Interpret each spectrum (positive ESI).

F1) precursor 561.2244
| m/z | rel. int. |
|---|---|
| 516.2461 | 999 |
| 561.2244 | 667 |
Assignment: Formula only (level 4): C32H33FN2O4S, [M+H]+. Elutes at 291 s.

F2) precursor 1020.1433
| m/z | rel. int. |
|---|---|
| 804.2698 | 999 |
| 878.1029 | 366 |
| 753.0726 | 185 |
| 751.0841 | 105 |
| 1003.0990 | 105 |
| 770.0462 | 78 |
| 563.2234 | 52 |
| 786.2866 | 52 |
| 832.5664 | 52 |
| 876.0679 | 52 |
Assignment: No annotation. Elutes at 283 s.

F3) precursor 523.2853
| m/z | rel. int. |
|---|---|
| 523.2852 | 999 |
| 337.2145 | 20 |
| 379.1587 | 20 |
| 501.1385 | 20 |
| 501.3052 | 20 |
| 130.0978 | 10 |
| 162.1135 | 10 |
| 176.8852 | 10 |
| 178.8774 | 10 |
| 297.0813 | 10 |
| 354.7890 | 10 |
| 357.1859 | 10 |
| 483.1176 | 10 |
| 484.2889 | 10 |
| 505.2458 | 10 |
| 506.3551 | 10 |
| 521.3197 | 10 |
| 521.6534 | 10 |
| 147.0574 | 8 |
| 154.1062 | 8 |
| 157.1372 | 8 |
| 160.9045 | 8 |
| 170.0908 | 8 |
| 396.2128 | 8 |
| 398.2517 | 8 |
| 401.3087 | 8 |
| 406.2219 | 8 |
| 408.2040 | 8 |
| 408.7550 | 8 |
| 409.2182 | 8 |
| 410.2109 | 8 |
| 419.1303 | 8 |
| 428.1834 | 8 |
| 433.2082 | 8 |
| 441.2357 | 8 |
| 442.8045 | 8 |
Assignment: Unknown. Elutes at 294 s.

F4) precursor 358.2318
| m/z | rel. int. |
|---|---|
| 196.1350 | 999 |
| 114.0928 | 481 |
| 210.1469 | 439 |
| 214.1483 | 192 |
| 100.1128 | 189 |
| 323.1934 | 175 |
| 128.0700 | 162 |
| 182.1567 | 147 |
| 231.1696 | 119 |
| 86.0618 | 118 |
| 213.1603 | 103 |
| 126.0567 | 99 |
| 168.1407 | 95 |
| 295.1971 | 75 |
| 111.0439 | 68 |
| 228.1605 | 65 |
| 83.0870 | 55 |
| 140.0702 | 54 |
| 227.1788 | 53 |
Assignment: C17H32N3O5+; most likely C17H31N3O5 as [M+H]+. No structure assigned. (p = 0.90). Elutes at 283 s.
Peak assignments: 83.0870 = C6H11+; 86.0618 = C4H8NO+; 100.1128 = C6H14N+; 114.0928 = C6H12NO+; 126.0567 = C6H8NO2+; 140.0702 = C7H10NO2+; 168.1407 = C10H18NO+; 182.1567 = C11H20NO+; 196.1350 = C11H18NO2+; 210.1469 = C7H20N3O4+; 213.1603 = C11H21N2O2+; 227.1788 = C12H23N2O2+; 228.1605 = C12H22NO3+

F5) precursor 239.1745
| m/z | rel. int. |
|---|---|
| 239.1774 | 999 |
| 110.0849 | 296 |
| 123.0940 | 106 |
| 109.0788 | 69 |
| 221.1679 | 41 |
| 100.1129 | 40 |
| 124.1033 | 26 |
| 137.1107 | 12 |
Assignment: Composition C13H23N2O2+; not identified further. (p = 0.99). Elutes at 291 s.
Peak assignments: 100.1129 = C6H14N+; 123.0940 = C7H11N2+; 221.1679 = C13H21N2O+; 239.1774 = precursor

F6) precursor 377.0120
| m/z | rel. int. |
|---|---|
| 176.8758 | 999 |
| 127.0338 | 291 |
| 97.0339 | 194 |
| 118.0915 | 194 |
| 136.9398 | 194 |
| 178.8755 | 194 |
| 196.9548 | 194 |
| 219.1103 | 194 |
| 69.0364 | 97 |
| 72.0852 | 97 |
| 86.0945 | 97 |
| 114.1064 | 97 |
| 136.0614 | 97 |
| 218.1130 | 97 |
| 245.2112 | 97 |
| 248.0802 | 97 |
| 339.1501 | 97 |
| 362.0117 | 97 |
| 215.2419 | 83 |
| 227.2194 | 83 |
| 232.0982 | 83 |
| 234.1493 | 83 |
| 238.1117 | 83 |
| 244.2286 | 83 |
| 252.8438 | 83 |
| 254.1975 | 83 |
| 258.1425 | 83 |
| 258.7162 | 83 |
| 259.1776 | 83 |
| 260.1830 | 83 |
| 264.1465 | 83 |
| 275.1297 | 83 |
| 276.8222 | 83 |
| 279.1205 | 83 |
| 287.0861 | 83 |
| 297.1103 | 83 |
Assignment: No annotation. Elutes at 294 s.

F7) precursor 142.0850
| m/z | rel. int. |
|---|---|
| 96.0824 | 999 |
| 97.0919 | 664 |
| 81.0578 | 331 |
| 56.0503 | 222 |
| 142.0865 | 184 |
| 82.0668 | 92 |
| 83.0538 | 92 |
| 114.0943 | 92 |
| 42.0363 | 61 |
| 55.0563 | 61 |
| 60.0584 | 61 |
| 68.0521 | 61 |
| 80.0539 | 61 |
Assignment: Composition C7H12NO2+; not identified further. (p = 0.99). Elutes at 284 s.
Peak assignments: 56.0503 = C3H6N+; 82.0668 = C5H8N+; 96.0824 = C6H10N+; 142.0865 = precursor

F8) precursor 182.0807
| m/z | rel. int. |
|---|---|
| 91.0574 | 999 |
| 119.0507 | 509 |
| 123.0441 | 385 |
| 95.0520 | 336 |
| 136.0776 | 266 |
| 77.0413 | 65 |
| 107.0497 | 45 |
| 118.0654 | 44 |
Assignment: [M+H]+, C9H11NO3, NC(Cc1ccc(O)cc1)C(=O)O, Tyrosine [level 2]. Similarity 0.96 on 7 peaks. Elutes at 281 s.
Peak assignments: 107.0497 = C7H7O+ hydroxybenzyl; 119.0507 = C8H7O+; 123.0441 = C7H7O2+; 136.0776 = C8H10NO+ tyrosine immonium

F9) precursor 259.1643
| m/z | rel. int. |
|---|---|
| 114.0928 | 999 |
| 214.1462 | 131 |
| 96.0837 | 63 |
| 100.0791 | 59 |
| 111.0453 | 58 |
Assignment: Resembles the [M+H]+ spectrum of a known compound (CCCC(=O)NCCCCCC(=O)O, m/z 202.1438); the precursor differs by +C2H3NO. So [M+H]+ of C12H22N2O4. The link is tentative. Elutes at 283 s.
Peak assignments: 114.0928 = C6H12NO+

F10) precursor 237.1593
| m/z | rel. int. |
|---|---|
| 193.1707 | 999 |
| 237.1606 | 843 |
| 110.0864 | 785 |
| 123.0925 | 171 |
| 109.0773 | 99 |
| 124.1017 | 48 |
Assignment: Composition C13H21N2O2+; not identified further. (p = 0.91). Elutes at 285 s.
Peak assignments: 109.0773 = C6H9N2+; 123.0925 = C7H11N2+; 193.1707 = C12H21N2+; 237.1606 = precursor

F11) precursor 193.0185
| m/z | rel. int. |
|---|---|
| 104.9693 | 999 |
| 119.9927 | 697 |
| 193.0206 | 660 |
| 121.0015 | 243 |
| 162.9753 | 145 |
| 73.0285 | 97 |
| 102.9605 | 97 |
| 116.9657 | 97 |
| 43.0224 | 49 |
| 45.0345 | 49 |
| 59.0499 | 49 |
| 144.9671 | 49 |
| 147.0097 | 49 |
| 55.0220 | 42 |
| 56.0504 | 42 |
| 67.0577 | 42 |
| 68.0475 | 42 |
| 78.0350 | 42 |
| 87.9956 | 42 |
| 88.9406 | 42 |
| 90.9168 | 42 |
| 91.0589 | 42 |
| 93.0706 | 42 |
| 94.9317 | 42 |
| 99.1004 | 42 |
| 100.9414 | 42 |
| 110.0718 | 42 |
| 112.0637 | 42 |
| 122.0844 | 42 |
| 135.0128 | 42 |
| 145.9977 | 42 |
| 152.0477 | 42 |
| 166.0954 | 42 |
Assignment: No annotation. Elutes at 297 s.

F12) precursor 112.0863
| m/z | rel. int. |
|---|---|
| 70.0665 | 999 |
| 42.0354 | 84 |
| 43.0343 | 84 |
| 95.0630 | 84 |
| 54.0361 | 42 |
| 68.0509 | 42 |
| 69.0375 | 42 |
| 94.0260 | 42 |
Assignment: Composition C5H10N3+; not identified further. (p = 0.97). Elutes at 273 s.
Peak assignments: 42.0354 = C2H4N+; 68.0509 = C4H6N+; 70.0665 = C4H8N+

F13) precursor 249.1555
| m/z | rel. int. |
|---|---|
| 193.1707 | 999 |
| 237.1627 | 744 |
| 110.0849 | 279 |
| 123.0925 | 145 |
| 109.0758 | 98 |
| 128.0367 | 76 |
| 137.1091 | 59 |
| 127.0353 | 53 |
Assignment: Composition C12H22N2NaO2+; not identified further. This ion alone may not settle the call. (p = 0.97). Elutes at 288 s.
Peak assignments: 123.0925 = C7H11N2+; 137.1091 = C8H13N2+

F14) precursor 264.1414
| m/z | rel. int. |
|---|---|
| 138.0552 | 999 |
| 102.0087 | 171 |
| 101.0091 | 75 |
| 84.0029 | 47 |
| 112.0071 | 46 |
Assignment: No confident match or formula. Elutes at 271 s.

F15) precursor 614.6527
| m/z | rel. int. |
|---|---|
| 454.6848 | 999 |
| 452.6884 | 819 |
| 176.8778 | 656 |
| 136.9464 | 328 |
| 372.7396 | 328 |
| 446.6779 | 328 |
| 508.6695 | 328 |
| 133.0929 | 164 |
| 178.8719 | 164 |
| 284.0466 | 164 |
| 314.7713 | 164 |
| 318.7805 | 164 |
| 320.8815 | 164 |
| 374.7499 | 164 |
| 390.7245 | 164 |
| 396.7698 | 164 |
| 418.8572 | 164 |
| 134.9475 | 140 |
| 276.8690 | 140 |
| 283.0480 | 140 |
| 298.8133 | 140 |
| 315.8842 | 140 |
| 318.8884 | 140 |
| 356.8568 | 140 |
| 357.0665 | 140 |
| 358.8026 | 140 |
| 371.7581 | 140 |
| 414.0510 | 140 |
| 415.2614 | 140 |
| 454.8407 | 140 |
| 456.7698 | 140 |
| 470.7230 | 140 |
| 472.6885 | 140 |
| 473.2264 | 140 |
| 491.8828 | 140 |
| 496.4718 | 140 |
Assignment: Unassigned. Elutes at 298 s.

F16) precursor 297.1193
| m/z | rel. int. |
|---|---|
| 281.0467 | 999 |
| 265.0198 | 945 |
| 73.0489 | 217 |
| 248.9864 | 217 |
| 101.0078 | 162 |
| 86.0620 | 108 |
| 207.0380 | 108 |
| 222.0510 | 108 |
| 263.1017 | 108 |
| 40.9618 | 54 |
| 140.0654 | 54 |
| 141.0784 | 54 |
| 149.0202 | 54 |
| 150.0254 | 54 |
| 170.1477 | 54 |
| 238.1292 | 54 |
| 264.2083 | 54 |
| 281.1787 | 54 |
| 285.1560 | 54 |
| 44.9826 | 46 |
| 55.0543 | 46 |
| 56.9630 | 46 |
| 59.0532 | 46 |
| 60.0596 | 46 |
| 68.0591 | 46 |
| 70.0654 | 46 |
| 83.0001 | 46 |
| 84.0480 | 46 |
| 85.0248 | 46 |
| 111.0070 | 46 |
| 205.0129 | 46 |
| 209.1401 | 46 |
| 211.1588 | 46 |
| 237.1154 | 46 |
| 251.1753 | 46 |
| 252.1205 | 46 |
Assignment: Not annotated. Elutes at 295 s.

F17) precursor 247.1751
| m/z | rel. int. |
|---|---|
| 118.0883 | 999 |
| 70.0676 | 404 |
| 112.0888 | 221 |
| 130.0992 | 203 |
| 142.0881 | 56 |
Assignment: Unknown. Elutes at 283 s.

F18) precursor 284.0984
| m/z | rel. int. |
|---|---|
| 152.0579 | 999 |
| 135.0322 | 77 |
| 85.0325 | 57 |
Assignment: Composition C10H14N5O5+; not identified further. (p = 0.99). Elutes at 285 s.
Peak assignments: 135.0322 = C5H3N4O+; 152.0579 = C5H6N5O+

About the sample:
Sample origin: Haliotis discus hannai
Acquired on: ABI Sciex 5600 TripleTOF
Study design: Juvenile Pacific abalone were acclimated at 10 °C or 30 °C for 62 days, then exposed to acute 31 °C heat stress. Hepatopancreas metabolomes were compared before and after heat exposure to study metabolic adaptation to heat.
Method: positive ion mode, HILIC
Treatment: 31 °C acute heat for 3 hours
Acclimation: 30 °C for 62 days
Material: hepatopancreas
Run details: chromatography: HILIC; Acquity UPLC BEH Amide (100 x 2.1mm, 1.7µm)
Data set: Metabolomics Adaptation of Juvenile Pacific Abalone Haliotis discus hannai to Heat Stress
